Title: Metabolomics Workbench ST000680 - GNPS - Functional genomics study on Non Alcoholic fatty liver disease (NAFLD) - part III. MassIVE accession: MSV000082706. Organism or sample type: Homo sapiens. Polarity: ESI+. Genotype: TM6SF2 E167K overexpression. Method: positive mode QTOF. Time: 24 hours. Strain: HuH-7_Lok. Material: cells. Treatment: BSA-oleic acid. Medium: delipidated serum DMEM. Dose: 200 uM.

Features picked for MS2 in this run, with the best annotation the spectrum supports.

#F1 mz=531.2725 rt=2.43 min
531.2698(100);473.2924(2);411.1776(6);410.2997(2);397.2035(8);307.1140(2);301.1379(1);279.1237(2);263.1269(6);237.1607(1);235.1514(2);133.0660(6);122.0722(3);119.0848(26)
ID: Not annotated.

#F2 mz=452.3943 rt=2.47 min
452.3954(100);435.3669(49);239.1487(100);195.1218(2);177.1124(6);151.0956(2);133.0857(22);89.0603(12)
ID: C24H54NO6+; most likely C24H50O6 as [M+NH4]+. No structure assigned. Likely class: Organooxygen compounds.
Peaks: 452.3954: C24H54NO6+ precursor; 435.3669: C24H51O6+ (NH3 lost); 239.1487: C10H23O6+
Candidates for C24H50O6 [M+NH4]+, with the chance of each: 0.43 CCCCCCCCCCCCCCOCCOCCOCCOCCOCCO; 0.05 CCCCCCCCCCCCC(C)OCCOCCOCCOCCOCCO (in silico); 0.52 other

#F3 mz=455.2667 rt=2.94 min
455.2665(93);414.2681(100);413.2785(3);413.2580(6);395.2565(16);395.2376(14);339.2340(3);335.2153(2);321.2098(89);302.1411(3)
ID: No annotation.

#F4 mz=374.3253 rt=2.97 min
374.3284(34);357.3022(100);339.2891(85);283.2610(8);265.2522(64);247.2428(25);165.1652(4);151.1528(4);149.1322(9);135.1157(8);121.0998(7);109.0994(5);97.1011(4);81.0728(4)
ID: Lipid MG 18:1 (C21H40O4, [M+NH4]+); chains and positions are not fixed.
Peaks: 374.3284: C21H44NO4+ precursor; 357.3022: C21H41O4+ (NH3 lost); 339.2891: C21H39O3+ (H2O + NH3 lost); 283.2610: C18H35O2+ (C3H9NO2 lost); 265.2522: C18H33O+; 247.2428: C18H31+; 149.1322: C11H17+; 135.1157: C10H15+

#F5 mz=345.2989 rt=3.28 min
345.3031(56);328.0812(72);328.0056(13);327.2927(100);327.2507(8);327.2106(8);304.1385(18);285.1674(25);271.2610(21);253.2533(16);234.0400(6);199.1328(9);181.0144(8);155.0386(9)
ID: Not annotated.

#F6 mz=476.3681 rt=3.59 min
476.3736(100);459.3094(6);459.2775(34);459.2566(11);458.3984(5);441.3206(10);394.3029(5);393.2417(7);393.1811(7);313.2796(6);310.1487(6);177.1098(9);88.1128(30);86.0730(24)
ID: Unassigned.

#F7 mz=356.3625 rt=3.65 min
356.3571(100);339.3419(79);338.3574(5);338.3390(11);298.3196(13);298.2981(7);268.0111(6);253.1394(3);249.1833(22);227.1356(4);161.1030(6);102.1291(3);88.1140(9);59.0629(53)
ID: Unassigned.

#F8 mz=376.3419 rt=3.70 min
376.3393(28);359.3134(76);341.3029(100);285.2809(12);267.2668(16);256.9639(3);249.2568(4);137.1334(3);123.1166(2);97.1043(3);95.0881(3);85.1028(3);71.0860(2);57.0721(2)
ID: C21H46NO4+; most likely C21H42O4 as [M+NH4]+. No structure assigned. Likely class: Glycerolipids.
Peaks: 376.3393: C21H46NO4+ precursor; 359.3134: C21H43O4+ (NH3 lost); 341.3029: C21H41O3+ (H2O + NH3 lost); 267.2668: C18H35O+; 249.2568: C18H33+

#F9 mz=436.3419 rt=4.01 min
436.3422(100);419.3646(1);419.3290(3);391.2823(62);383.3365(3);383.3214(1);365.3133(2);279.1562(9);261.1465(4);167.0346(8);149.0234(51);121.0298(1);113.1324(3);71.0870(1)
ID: C26H46NO4+; most likely C26H42O4 as [M+NH4]+. No structure assigned. Likely class: Benzene and substituted derivatives.
Peaks: 436.3422: C26H46NO4+ precursor; 391.2823: C24H39O4+ (C2H7N lost); 167.0346: C8H7O4+; 149.0234: C8H5O3+; 113.1324: C8H17+

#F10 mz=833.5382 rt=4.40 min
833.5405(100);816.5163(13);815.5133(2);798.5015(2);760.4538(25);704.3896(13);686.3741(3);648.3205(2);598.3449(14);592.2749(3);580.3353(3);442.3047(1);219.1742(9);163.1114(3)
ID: No annotation.

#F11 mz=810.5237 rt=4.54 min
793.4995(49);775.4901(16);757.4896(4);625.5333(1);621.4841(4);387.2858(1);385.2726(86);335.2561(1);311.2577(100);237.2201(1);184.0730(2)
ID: C44H77NO10P+; most likely C44H73O10P as [M+NH4]+. No structure assigned. Likely class: Glycerophospholipids.
Peaks: 793.4995: C44H74O10P+ (NH3 lost); 775.4901: C44H72O9P+ (H2O + NH3 lost); 311.2577: C19H35O3+

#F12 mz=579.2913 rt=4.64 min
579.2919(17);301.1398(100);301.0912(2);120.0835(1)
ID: Composition C32H44NaO8+; not identified further.
Peaks: 579.2919: C32H44NaO8+ precursor; 301.1398: C16H22NaO4+

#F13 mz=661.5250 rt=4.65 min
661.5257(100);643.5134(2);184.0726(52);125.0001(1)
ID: C36H74N2O6P+; most likely C36H73N2O6P as [M+H]+. No structure assigned. Likely class: Sphingolipids.
Peaks: 661.5257: C36H74N2O6P+ precursor; 184.0726: C5H15NO4P+

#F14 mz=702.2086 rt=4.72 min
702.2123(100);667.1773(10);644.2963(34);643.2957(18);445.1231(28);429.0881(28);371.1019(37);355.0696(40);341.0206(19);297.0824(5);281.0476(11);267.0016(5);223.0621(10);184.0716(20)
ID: Unassigned.

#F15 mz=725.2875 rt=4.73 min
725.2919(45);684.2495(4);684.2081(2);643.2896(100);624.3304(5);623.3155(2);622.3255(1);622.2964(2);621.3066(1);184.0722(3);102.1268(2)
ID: No annotation.

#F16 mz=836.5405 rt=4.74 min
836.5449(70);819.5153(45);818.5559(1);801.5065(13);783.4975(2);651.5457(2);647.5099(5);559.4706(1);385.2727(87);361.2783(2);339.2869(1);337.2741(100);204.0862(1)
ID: C46H79NO10P+; most likely C46H75O10P as [M+NH4]+. No structure assigned. Likely class: Glycerophospholipids.
Peaks: 836.5449: C46H79NO10P+ precursor; 819.5153: C46H76O10P+ (NH3 lost); 801.5065: C46H74O9P+ (H2O + NH3 lost); 337.2741: C21H37O3+

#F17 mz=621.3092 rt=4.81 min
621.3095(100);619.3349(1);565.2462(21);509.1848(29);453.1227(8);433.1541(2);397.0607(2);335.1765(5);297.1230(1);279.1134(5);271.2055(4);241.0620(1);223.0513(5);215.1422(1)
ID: C33H51O7P2+; most likely C33H50O7P2 as [M+H]+. No structure assigned. Likely class: Benzene and substituted derivatives.
Peaks: 621.3095: C33H51O7P2+ precursor; 565.2462: C29H43O7P2+ (C4H8 lost); 509.1848: C25H35O7P2+; 453.1227: C21H27O7P2+; 433.1541: C19H31O7P2+; 397.0607: C17H19O7P2+; 271.2055: C19H27O+; 223.0513: C11H12O3P+; 215.1422: C15H19O+
Candidates for C33H50O7P2 [M+H]+, with the chance of each: 0.30 CC(C)(C)c1ccc(OP2OCC3(CO2)COP(=O)(Oc2ccc(C(C)(C)C)cc2C(C)(C)C)OC3)c(C(C)(C)C)c1; 0.04 CC(C)(C)c1ccc(OP2(=O)OCC3(CO2)COP(=O)(c2ccc(C(C)(C)C)cc2C(C)(C)C)OC3)c(C(C)(C)C)c1 (in silico); 0.66 other

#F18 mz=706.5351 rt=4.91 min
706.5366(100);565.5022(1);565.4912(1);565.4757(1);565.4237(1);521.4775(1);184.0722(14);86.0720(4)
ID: PC 30:0, C38H76NO8P, [M+H]+; phosphatidylcholine by its class-specific fragments.
Peaks: 706.5366: C38H77NO8P+ precursor; 565.4757: C35H66O3P+; 184.0722: C5H15NO4P+

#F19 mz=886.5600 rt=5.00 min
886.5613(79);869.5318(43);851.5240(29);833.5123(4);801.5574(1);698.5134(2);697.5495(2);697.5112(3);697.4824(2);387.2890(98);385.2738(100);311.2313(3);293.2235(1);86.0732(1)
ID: C50H81NO10P+; most likely C50H77O10P as [M+NH4]+. No structure assigned. Likely class: Glycerophospholipids.
Peaks: 886.5613: C50H81NO10P+ precursor; 869.5318: C50H78O10P+ (NH3 lost); 851.5240: C50H76O9P+ (H2O + NH3 lost); 387.2890: C25H39O3+; 385.2738: C25H37O3+

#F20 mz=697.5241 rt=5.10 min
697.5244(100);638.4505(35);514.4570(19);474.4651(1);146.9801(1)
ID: Lipid SM 32:1;O2 (C37H75N2O6P, [M+Na]+); chains and positions are not fixed.
Peaks: 697.5244: C37H75N2NaO6P+ precursor; 638.4505: C34H66NNaO6P+ (C3H9N lost); 514.4570: C32H61NNaO2+

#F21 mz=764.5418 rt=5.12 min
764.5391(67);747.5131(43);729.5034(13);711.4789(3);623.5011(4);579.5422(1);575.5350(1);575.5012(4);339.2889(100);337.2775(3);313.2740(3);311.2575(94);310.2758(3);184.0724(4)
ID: Best ion formula, uncertain: C40H79NO10P+.
Peaks: 764.5391: C40H79NO10P+ precursor; 747.5131: C40H76O10P+ (NH3 lost); 729.5034: C40H74O9P+ (H2O + NH3 lost); 575.5012: C37H67O4+; 339.2889: C21H39O3+; 311.2575: C19H35O3+

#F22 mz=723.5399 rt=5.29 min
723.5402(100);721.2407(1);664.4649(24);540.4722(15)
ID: C39H77N2NaO6P+; most likely C39H77N2O6P as [M+Na]+. No structure assigned. Likely class: Sphingolipids.
Peaks: 723.5402: C39H77N2NaO6P+ precursor; 664.4649: C36H68NNaO6P+ (C3H9N lost)

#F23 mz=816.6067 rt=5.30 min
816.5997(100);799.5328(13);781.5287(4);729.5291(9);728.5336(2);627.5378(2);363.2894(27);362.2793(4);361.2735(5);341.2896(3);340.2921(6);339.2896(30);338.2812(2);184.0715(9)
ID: No annotation.

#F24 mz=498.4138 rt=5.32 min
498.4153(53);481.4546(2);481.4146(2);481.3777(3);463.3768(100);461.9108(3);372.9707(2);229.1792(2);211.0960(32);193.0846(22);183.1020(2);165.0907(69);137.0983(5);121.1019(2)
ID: C29H56NO5+; most likely C29H52O5 as [M+NH4]+. No structure assigned.
Peaks: 498.4153: C29H56NO5+ precursor; 463.3768: C29H51O4+ (H2O + NH3 lost); 211.0960: C11H15O4+; 193.0846: C11H13O3+; 165.0907: C10H13O2+

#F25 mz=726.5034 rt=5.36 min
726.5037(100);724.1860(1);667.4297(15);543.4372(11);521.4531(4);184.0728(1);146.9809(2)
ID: Lipid PC 30:1 (C38H74NO8P, [M+Na]+); chains and positions are not fixed.
Peaks: 726.5037: C38H74NNaO8P+ precursor; 667.4297: C35H65NaO8P+ (C3H9N lost); 146.9809: C2H5NaO4P+

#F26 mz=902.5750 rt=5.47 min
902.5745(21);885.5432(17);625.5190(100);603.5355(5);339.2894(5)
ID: C47H85NO13P+; most likely C47H81O13P as [M+NH4]+. No structure assigned. Likely class: Glycerophospholipids.
Peaks: 902.5745: C47H85NO13P+ precursor; 885.5432: C47H82O13P+ (NH3 lost); 603.5355: C39H71O4+; 339.2894: C21H39O3+

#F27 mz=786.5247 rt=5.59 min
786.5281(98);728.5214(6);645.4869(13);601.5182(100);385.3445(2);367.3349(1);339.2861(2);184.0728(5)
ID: [M+H]+ of PS 36:3, C42H76NO10P (rule-based lipid annotation).
Peaks: 786.5281: C42H77NO10P+ precursor; 728.5214: C40H75NO8P+ (C2H2O2 lost); 645.4869: C36H70O7P+; 601.5182: C39H69O4+

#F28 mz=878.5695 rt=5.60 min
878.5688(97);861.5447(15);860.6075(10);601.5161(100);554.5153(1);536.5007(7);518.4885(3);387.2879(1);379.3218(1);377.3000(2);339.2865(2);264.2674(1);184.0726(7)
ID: Level 3: PI 36:3 | C45H81O13P | [M+NH4]+. Sum composition; the individual chains are not resolved.
Peaks: 878.5688: C45H85NO13P+ precursor; 861.5447: C45H82O13P+ (NH3 lost); 601.5161: C39H69O4+; 536.5007: C34H66NO3+

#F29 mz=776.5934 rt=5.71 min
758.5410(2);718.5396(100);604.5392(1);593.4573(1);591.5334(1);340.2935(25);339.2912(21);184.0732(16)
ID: Not annotated.

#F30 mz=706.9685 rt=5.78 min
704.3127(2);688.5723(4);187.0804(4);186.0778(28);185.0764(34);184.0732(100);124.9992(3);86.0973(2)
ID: No annotation.

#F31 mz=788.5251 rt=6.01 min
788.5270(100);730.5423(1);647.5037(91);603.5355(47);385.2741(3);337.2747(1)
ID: Lipid: PE 40:8 (C45H74NO8P, [M+H]+).
Peaks: 788.5270: C45H75NO8P+ precursor; 647.5037: C43H67O4+; 603.5355: C39H71O4+

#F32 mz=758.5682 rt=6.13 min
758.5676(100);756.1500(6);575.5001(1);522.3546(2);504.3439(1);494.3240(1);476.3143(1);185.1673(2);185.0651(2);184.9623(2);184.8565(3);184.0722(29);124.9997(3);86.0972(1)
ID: PC 34:2, C42H80NO8P, [M+H]+; phosphatidylcholine by its class-specific fragments.
Peaks: 758.5676: C42H81NO8P+ precursor; 575.5001: C37H67O4+; 522.3546: C26H53NO7P+; 494.3240: C24H49NO7P+; 184.0722: C5H15NO4P+; 124.9997: C2H6O4P+; 86.0972: C5H12N+

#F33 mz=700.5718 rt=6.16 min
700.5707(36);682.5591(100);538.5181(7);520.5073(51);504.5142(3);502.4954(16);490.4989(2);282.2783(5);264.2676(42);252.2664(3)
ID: hexosylceramide; HexCer 18:1;O2/16:0; C40H77NO8; [M+H]+.
Peaks: 700.5707: C40H78NO8+ precursor; 682.5591: C40H76NO7+ (H2O lost); 538.5181: C34H68NO3+; 520.5073: C34H66NO2+; 502.4954: C34H64NO+; 282.2783: C18H36NO+; 264.2676: C18H34N+
